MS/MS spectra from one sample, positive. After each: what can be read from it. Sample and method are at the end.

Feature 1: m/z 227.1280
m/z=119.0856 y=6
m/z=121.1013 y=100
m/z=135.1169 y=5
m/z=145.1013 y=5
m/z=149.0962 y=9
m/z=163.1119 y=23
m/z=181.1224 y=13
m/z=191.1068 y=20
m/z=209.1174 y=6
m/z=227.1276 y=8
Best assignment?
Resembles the [M+H]+ spectrum of 2-Methyl-3-methoxy-4-phenylbutyric acid (COC(Cc1ccccc1)C(C)C(=O)O, m/z 209.1172); the precursor differs by +H2O. 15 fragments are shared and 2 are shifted. That gives C12H19O4+. Probably water added: a hydrated form, or a less dehydrated ion of the same compound; the site is not known. The formula is firmer than the structure. tR 158 s.
Fragment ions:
  119.0856: C9H11+ loss of C3H8O4
  121.1013: C9H13+ loss of C3H6O4
  135.1169: C10H15+ loss of C2H4O4
  145.1013: C11H13+ loss of CH6O4
  149.0962: C10H13O+ loss of C2H6O3
  163.1119: C11H15O+ loss of CH2O2 + H2O
  181.1224: C11H17O2+ loss of CH2O2
  191.1068: C12H15O2+ loss of 2 H2O
  209.1174: C12H17O3+ loss of H2O
  227.1276: precursor

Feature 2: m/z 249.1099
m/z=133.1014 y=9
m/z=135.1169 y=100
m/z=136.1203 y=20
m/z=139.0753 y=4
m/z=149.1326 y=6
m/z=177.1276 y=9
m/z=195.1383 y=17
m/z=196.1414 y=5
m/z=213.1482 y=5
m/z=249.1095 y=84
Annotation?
The ion is C12H18NaO4+. This ion alone may not settle the call. tR 160 s.
Fragment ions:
  133.1014: C10H13+ loss of C2H5NaO4
  135.1169: C10H15+ loss of C2H3NaO4
  139.0753: C8H11O2+ loss of C4H7NaO2
  249.1095: precursor

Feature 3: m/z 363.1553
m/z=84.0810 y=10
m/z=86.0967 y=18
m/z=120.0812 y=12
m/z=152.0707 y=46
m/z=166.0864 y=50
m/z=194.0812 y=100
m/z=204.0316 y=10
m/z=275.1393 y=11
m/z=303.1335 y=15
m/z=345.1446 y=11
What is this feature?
Likely formula C18H22N2O6 ([M+H]+, ion C18H23N2O6+). tR 173 s.
Fragment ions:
  84.0810: C5H10N+
  86.0967: C5H12N+
  120.0812: C8H10N+
  152.0707: C8H10NO2+
  166.0864: C9H12NO2+ loss of C9H11NO4
  194.0812: C10H12NO3+ loss of C8H11NO3
  275.1393: C15H19N2O3+ loss of C3H4O3
  303.1335: C16H19N2O4+ loss of C2H4O2
  345.1446: C18H21N2O5+ loss of H2O

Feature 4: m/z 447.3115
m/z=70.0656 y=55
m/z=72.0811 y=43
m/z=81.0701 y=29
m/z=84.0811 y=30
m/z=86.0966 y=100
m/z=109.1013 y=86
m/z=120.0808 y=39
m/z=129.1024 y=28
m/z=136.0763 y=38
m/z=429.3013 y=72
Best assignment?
Precursor ion composition C28H39N4O+; no structure assigned. tR 176 s.
Fragment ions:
  70.0656: C4H8N+
  72.0811: C4H10N+
  81.0701: C6H9+
  84.0811: C5H10N+
  86.0966: C5H12N+
  109.1013: C8H13+
  120.0808: C8H10N+
  129.1024: C6H13N2O+
  136.0763: C8H10NO+
  429.3013: C28H37N4+ loss of H2O

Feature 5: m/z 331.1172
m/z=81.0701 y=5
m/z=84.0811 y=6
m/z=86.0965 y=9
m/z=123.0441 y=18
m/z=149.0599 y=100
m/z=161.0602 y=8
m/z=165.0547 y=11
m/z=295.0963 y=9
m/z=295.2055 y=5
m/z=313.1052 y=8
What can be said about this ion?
Likely formula C18H18O6 ([M+H]+, ion C18H19O6+). Class: Furanoid lignans. tR 177 s.
Fragment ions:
  81.0701: C6H9+
  123.0441: C7H7O2+
  149.0599: C9H9O2+ loss of C9H10O4
  161.0602: C10H9O2+ loss of C8H10O4
  165.0547: C9H9O3+ loss of C9H10O3
  295.0963: C18H15O4+ loss of 2 H2O
Ranked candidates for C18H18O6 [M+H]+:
  0.13 3,4-bis[(3,4-dihydroxyphenyl)methyl]oxolan-2-one, O=C1OCC(Cc2ccc(O)c(O)c2)C1Cc1ccc(O)c(O)c1
  0.06 O=C1OCC(Cc2cc(O)cc(O)c2)C1Cc1cc(O)cc(O)c1 (in silico)
  0.81 none of these
